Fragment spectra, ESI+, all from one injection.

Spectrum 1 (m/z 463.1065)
strong (>30%): 277.026 130.065 131.073 132.080 463.105 [C21H13F2N8O3+ (precursor)]
medium (5-30%): 231.022 332.032 446.079 [C21H10F2N7O3+ (NH3 lost)] 220.006 170.060
Precursor ion composition C21H13F2N8O3+; no structure assigned. Eluted at 87 s.

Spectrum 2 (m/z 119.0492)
strong (>30%): 91.054 [C7H7+ (CO lost)] 119.049 [C8H7O+ (precursor)]
medium (5-30%): 59.073 97.008 58.066 65.039 [C5H5+ (C3H2O lost)] 92.058
Composition C8H7O+; not identified further. Eluted at 28 s.
Possible structures (probability): Phenylacetic acid, O=C(O)Cc1ccccc1 as [M+H-H2O]+ 18%; Benzofuran, c1ccc2occc2c1 as [M+H]+ 7%; 2-[(E)-but-1-en-3-ynyl]furan, C#CC=Cc1ccco1 as [M+H]+ 4%; something else 71%

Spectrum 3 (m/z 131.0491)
strong (>30%): 103.054 [C8H7+ (CO lost)] 72.937
medium (5-30%): 113.964 90.948 104.057
Composition C9H7O+; not identified further. Eluted at 43 s.

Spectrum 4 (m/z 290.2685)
strong (>30%): 290.268 [C16H36NO3+ (precursor)] 242.248 [C15H32NO+ (CH4O2 lost)]
medium (5-30%): 122.081 [C4H12NO3+] 88.076 [C4H10NO+] 74.060 [C3H8NO+] 56.050 [C3H6N+]
weak (<5%): 58.066 [C3H8N+] 118.086 [C5H12NO2+] 57.070 [C4H9+] 243.251
Composition C16H36NO3+; not identified further. Class: Organonitrogen compounds. Eluted at 349 s.

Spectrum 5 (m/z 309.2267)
strong (>30%): 59.050 [C3H7O+]
medium (5-30%): 117.091 [C6H13O2+] 286.930 57.034 [C3H5O+]
weak (<5%): 175.133 [C9H19O3+]
Ion C15H33O6+, likely [M+H]+ of C15H32O6; structure open. Class: Organooxygen compounds. Eluted at 278 s.
Possible structures for C15H32O6 [M+H]+ (probability): PPG (5), CC(O)COC(C)COC(C)COC(C)COC(C)CO 28%; CC(O)COCC(C)OC(C)COCC(C)OC(C)CO 8%; CC(O)COC(C)COCC(C)OCC(C)OCC(C)O 4%; OCCCOCCCOCCCOCCCOCCCO 3%; something else 57%

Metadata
Source given for the study: food fermentation metagenome
MS platform: Q Exactive
Preparation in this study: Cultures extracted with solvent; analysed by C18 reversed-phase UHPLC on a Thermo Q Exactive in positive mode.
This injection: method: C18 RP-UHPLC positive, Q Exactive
Project: cheese cultures - Jan 2018
